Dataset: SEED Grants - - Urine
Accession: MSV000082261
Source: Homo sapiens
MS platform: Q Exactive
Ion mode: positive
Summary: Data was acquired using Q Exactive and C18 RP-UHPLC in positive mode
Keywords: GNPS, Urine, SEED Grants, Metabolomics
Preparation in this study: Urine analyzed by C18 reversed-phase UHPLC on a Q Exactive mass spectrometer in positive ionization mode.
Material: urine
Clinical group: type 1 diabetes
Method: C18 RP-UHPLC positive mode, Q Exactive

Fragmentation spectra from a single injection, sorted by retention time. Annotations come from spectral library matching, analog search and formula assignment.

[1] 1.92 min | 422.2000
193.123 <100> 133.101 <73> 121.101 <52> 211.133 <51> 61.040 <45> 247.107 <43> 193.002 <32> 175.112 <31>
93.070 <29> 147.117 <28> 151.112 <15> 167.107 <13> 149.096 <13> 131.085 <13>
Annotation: Likely formula C18H28O10 ([M+NH4]+, ion C18H32NO10+). Estimated probability 0.92.
Peak assignments: m/z 211.133 C12H19O3+ | m/z 193.123 C12H17O2+ | m/z 175.112 C12H15O+ | m/z 167.107 C10H15O2+ | m/z 151.112 C10H15O+ | m/z 149.096 C10H13O+ | m/z 147.117 C11H15+ | m/z 133.101 C10H13+ | m/z 131.085 C10H11+ | m/z 121.101 C9H13+ | m/z 93.070 C7H9+

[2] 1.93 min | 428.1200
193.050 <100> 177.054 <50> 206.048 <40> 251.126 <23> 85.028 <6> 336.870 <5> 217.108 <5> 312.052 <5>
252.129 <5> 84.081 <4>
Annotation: Unknown.

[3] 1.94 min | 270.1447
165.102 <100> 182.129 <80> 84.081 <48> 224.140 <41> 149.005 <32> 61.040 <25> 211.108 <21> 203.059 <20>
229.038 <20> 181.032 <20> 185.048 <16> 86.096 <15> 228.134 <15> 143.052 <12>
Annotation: Best ion formula, uncertain: C12H20N3O4+. Estimated probability 0.56.
Peak assignments: m/z 228.134 C10H18N3O3+ (loss of C2H2O) | m/z 224.140 C11H18N3O2+ (loss of CH2O2) | m/z 211.108 C10H15N2O3+ (loss of C2H5NO) | m/z 182.129 C9H16N3O+ (loss of C3H4O3) | m/z 165.102 C9H13N2O+ (loss of C3H7NO3) | m/z 86.096 C5H12N+ (loss of C7H8N2O4) | m/z 84.081 C5H10N+ (loss of C7H10N2O4)

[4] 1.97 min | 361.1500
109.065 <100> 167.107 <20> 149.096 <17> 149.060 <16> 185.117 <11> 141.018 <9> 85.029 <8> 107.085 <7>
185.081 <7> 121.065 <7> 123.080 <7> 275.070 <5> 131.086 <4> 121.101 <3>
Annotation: Likely formula C16H24O9 ([M+H]+, ion C16H25O9+). Estimated probability 0.94.
Peak assignments: m/z 185.117 C10H17O3+ (loss of C6H8O6) | m/z 185.081 C9H13O4+ (loss of C7H12O5) | m/z 167.107 C10H15O2+ (loss of C6H10O7) | m/z 149.096 C10H13O+ | m/z 149.060 C9H9O2+ | m/z 141.018 C6H5O4+ | m/z 123.080 C8H11O+ | m/z 121.065 C8H9O+ | m/z 109.065 C7H9O+ | m/z 107.085 C8H11+ | m/z 85.029 C4H5O2+

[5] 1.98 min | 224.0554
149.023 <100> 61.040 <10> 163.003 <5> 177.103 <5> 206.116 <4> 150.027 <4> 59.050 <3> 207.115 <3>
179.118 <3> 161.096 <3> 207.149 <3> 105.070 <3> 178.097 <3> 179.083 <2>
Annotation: Composition C10H10NO5+; not identified further. Estimated probability 0.98.
Peak assignments: m/z 149.023 C8H5O3+ (loss of C2H5NO2)

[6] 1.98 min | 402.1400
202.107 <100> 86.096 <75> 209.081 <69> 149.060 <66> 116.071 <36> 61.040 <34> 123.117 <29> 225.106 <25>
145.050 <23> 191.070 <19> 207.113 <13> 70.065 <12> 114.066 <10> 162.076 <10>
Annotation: Composition C17H24NO10+; not identified further. Estimated probability 0.99.
Peak assignments: m/z 209.081 C11H13O4+ (loss of C6H11NO6) | m/z 202.107 C9H16NO4+ | m/z 191.070 C11H11O3+ | m/z 162.076 C6H12NO4+ | m/z 149.060 C9H9O2+ | m/z 145.050 C6H9O4+ | m/z 123.117 C9H15+

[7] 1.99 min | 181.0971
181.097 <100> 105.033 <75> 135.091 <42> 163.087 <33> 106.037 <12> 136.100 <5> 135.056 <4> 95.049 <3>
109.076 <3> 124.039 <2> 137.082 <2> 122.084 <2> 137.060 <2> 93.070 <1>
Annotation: Composition C9H13N2O2+; not identified further. Estimated probability 0.99.
Peak assignments: m/z 181.097 C9H13N2O2+ precursor | m/z 163.087 C9H11N2O+ (loss of H2O) | m/z 135.091 C8H11N2+ (loss of CH2O2) | m/z 135.056 C7H7N2O+ (loss of C2H6O) | m/z 105.033 C7H5O+ (loss of C2H8N2O) | m/z 95.049 C6H7O+ (loss of C3H6N2O)

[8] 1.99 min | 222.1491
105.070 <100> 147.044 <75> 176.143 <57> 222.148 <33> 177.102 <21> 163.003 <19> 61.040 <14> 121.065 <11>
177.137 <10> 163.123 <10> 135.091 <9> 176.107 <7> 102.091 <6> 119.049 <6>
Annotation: Composition C13H20NO2+; not identified further. Estimated probability 0.90.
Peak assignments: m/z 222.148 C13H20NO2+ precursor | m/z 176.143 C12H18N+ (loss of CH2O2) | m/z 176.107 C11H14NO+ (loss of C2H6O) | m/z 121.065 C8H9O+ (loss of C5H11NO) | m/z 119.049 C8H7O+ (loss of C5H13NO) | m/z 105.070 C8H9+ (loss of C5H11NO2) | m/z 102.091 C5H12NO+ (loss of C8H8O)

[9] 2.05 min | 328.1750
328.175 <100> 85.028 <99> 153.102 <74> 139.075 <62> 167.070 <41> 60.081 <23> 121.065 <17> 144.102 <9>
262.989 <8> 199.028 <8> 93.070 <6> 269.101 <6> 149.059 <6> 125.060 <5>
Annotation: Likely formula C16H25NO6 ([M+H]+, ion C16H26NO6+). Estimated probability 0.94.
Peak assignments: m/z 328.175 C16H26NO6+ precursor | m/z 269.101 C13H17O6+ (loss of C3H9N) | m/z 167.070 C9H11O3+ (loss of C7H15NO3) | m/z 149.059 C9H9O2+ (loss of C7H17NO4) | m/z 144.102 C7H14NO2+ (loss of C9H12O4) | m/z 139.075 C8H11O2+ (loss of C8H15NO4) | m/z 125.060 C7H9O2+ | m/z 121.065 C8H9O+ | m/z 93.070 C7H9+ | m/z 85.028 C4H5O2+ | m/z 60.081 C3H10N+

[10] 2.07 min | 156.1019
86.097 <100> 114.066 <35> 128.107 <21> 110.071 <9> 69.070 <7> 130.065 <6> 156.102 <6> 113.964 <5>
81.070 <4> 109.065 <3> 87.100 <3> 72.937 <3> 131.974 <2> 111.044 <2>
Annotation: Composition C8H14NO2+; not identified further. Estimated probability 1.00.
Peak assignments: m/z 156.102 C8H14NO2+ precursor | m/z 128.107 C7H14NO+ (loss of CO) | m/z 86.097 C5H12N+ (loss of C3H2O2) | m/z 69.070 C5H9+ (loss of C3H5NO2)
Possible structures (probability): N-Acetyl-allo-isoleucine, CCC(C)C(NC(C)=O)C(=O)O as [M+H-H2O]+ 0.12 | 4-butyl-2-methyl-4H-1,3-oxazol-5-one, CCCCC1N=C(C)OC1=O as [M+H]+ 0.07 | N-acetyl-l-leucine, CC(=O)NC(CC(C)C)C(=O)O as [M+H-H2O]+ 0.06 | 4-[(2S)-butan-2-yl]-2-methyl-4H-1,3-oxazol-5-one, CCC(C)C1N=C(C)OC1=O as [M+H]+ 0.05 | 2-methyl-4-(2-methylpropyl)-4H-1,3-oxazol-5-one, CC1=NC(CC(C)C)C(=O)O1 as [M+H]+ 0.04 | not listed 0.66

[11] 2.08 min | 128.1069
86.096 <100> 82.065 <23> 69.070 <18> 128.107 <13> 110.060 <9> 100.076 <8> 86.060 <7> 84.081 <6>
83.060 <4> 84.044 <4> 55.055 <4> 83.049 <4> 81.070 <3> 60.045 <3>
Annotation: Composition C7H14NO+; not identified further. Estimated probability 1.00.
Peak assignments: m/z 128.107 C7H14NO+ precursor | m/z 100.076 C5H10NO+ (loss of C2H4) | m/z 86.096 C5H12N+ (loss of C2H2O) | m/z 86.060 C4H8NO+ (loss of C3H6) | m/z 84.081 C5H10N+ (loss of C2H4O) | m/z 84.044 C4H6NO+ (loss of C3H8) | m/z 82.065 C5H8N+ (loss of C2H6O) | m/z 69.070 C5H9+ (loss of C2H5NO)
Possible structures (probability): 3-Amino-5-methylhexanoic acid, CC(C)CC(N)CC(=O)O as [M+H-H2O]+ 0.24 | 4-butylazetidin-2-one, CCCCC1CC(=O)N1 as [M+H]+ 0.05 | 3-Amino-4-methylhexanoic acid, CCC(C)C(N)CC(=O)O as [M+H-H2O]+ 0.04 | 4-(2-methylpropyl)azetidin-2-one, CC(C)CC1CC(=O)N1 as [M+H]+ 0.03 | not listed 0.64

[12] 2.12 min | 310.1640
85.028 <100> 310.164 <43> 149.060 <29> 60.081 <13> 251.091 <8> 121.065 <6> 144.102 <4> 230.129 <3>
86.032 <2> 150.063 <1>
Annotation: Composition C16H24NO5+; not identified further. Estimated probability 0.94.
Peak assignments: m/z 310.164 C16H24NO5+ precursor | m/z 251.091 C13H15O5+ (loss of C3H9N) | m/z 149.060 C9H9O2+ (loss of C7H15NO3) | m/z 121.065 C8H9O+ (loss of C8H15NO4) | m/z 85.028 C4H5O2+ | m/z 60.081 C3H10N+

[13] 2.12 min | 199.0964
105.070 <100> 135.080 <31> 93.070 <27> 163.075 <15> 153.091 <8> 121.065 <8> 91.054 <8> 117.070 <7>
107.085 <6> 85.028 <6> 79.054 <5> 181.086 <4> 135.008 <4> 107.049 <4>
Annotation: Likely formula C10H14O4 ([M+H]+, ion C10H15O4+). Estimated probability 0.92.
Peak assignments: m/z 181.086 C10H13O3+ (loss of H2O) | m/z 163.075 C10H11O2+ (loss of 2 H2O) | m/z 153.091 C9H13O2+ (loss of CH2O2) | m/z 135.080 C9H11O+ (loss of CH2O2 + H2O) | m/z 121.065 C8H9O+ (loss of C2H6O3) | m/z 117.070 C9H9+ (loss of CH6O4) | m/z 107.085 C8H11+ (loss of C2H4O4) | m/z 107.049 C7H7O+ (loss of C3H8O3) | m/z 105.070 C8H9+ (loss of C2H6O4) | m/z 93.070 C7H9+ (loss of C3H6O4) | m/z 91.054 C7H7+ (loss of C3H8O4) | m/z 85.028 C4H5O2+ (loss of C6H10O2) | m/z 79.054 C6H7+ (loss of C4H8O4)

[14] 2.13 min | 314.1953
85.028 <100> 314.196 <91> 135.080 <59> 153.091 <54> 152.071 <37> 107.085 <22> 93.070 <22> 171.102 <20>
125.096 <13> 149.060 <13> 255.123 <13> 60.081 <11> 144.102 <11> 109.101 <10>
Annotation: Fragments are those of a acylcarnitine. Mass fits CAR 9:2;O, C16H27NO5, as [M+H]+. The places of the oxygens and of any double bond are not determined.
Peak assignments: m/z 314.196 C16H28NO5+ precursor | m/z 255.123 C13H19O5+ (loss of C3H9N) | m/z 171.102 C9H15O3+ (loss of C7H13NO2) | m/z 153.091 C9H13O2+ (loss of C7H15NO3) | m/z 152.071 C8H10NO2+ (loss of C8H18O3) | m/z 149.060 C9H9O2+ (loss of C7H19NO3) | m/z 144.102 C7H14NO2+ (loss of C9H14O3) | m/z 135.080 C9H11O+ (loss of C7H17NO4) | m/z 125.096 C8H13O+ (loss of C8H15NO4) | m/z 109.101 C8H13+ | m/z 107.085 C8H11+ | m/z 93.070 C7H9+ | m/z 85.028 C4H5O2+ | m/z 60.081 C3H10N+

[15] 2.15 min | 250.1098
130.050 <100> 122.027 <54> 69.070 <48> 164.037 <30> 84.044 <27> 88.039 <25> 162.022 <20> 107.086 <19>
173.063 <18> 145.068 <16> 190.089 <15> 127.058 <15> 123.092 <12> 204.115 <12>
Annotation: Likely formula C10H19NO4S ([M+H]+, ion C10H20NO4S+). Likely class: Carboxylic acids and derivatives. Estimated probability 0.94.
Peak assignments: m/z 190.089 C8H16NO2S+ (loss of C2H4O2) | m/z 173.063 C8H13O2S+ (loss of C2H7NO2) | m/z 164.037 C5H10NO3S+ (loss of C5H10O) | m/z 162.022 C5H8NO3S+ (loss of C5H12O) | m/z 145.068 C7H13OS+ (loss of C3H7NO3) | m/z 130.050 C5H8NO3+ (loss of C5H12OS) | m/z 127.058 C7H11S+ (loss of C3H9NO4) | m/z 122.027 C3H8NO2S+ (loss of C7H12O2) | m/z 107.086 C8H11+ (loss of C2H9NO4S) | m/z 88.039 C3H6NO2+ (loss of C7H14O2S) | m/z 84.044 C4H6NO+ (loss of C6H14O3S) | m/z 69.070 C5H9+ (loss of C5H11NO4S)

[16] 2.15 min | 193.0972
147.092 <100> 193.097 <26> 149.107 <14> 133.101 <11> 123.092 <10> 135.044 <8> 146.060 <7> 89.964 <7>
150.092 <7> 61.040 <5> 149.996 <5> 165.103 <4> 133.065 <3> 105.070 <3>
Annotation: Composition C10H13N2O2+; not identified further. Estimated probability 0.99.
Peak assignments: m/z 193.097 C10H13N2O2+ precursor | m/z 165.103 C9H13N2O+ (loss of CO) | m/z 150.092 C9H12NO+ (loss of HNCO) | m/z 149.107 C9H13N2+ (loss of CO2) | m/z 147.092 C9H11N2+ (loss of CH2O2) | m/z 146.060 C9H8NO+ (loss of CH5NO) | m/z 135.044 C8H7O2+ (loss of C2H6N2) | m/z 123.092 C7H11N2+ (loss of C3H2O2)

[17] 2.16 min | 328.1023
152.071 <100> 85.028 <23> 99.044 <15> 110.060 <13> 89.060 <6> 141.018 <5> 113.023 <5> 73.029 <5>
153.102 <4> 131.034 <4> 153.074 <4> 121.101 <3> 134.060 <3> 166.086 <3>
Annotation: Level 3: C14H17NO8 | [M+H]+ | Acetaminophen glucuronide or isomer | CC(=O)Nc1ccc(OC2OC(C(=O)O)C(O)C(O)C2O)cc1.
Peak assignments: m/z 152.071 C8H10NO2+ (loss of C6H8O6) | m/z 141.018 C6H5O4+ (loss of C8H13NO4) | m/z 131.034 C5H7O4+ (loss of C9H11NO4) | m/z 113.023 C5H5O3+ | m/z 110.060 C6H8NO+ | m/z 85.028 C4H5O2+ | m/z 73.029 C3H5O2+

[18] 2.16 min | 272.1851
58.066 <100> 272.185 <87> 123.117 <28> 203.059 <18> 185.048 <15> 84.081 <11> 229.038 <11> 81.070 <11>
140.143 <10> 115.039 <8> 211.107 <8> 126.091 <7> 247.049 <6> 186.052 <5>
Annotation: Likely formula C14H25NO4 ([M+H]+, ion C14H26NO4+). Estimated probability 0.91.
Peak assignments: m/z 272.185 C14H26NO4+ precursor | m/z 140.143 C9H18N+ (loss of C5H8O4) | m/z 126.091 C7H12NO+ (loss of C7H14O3) | m/z 123.117 C9H15+ (loss of C5H11NO4) | m/z 115.039 C5H7O3+ (loss of C9H19NO) | m/z 84.081 C5H10N+ (loss of C9H16O4) | m/z 81.070 C6H9+ (loss of C8H17NO4) | m/z 58.066 C3H8N+
Possible structures for C14H25NO4 [M+H]+ (probability): COC(=O)CCC(=O)OC1CC(C)(C)NC(C)(C)C1 0.25 | CC1(C)CC(OC(=O)CCCC(=O)O)CC(C)(C)N1 0.23 | CC(CC(=O)OC1CC(C)(C)NC(C)(C)C1)C(=O)O 0.04 | not listed 0.48

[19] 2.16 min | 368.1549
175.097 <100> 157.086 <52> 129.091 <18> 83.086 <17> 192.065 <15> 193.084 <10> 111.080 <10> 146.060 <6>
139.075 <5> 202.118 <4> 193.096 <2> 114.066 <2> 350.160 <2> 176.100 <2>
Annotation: Likely formula C14H22O10 ([M+NH4]+, ion C14H26NO10+). Estimated probability 0.97.
Peak assignments: m/z 192.065 C10H10NO3+ (loss of C4H16O7) | m/z 175.097 C8H15O4+ (loss of C6H11NO6) | m/z 157.086 C8H13O3+ | m/z 139.075 C8H11O2+ | m/z 129.091 C7H13O2+ | m/z 111.080 C7H11O+ | m/z 83.086 C6H11+
Possible structures for C14H22O10 [M+NH4]+ (probability): O=C(O)CCCCCCC(=O)OC1OC(C(=O)O)C(O)C(O)C1O (in silico) 0.16 | not listed 0.84

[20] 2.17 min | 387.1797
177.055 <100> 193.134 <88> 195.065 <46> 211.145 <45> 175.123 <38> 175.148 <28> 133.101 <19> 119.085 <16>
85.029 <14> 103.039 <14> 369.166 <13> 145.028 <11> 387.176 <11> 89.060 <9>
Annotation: Composition C22H27O6+; not identified further. Estimated probability 0.92.
Peak assignments: m/z 387.176 C22H27O6+ precursor | m/z 195.065 C10H11O4+ (loss of C12H16O2) | m/z 177.055 C10H9O3+ | m/z 175.148 C13H19+ | m/z 145.028 C9H5O2+ | m/z 133.101 C10H13+ | m/z 119.085 C9H11+ | m/z 103.039 C4H7O3+ | m/z 85.029 C4H5O2+
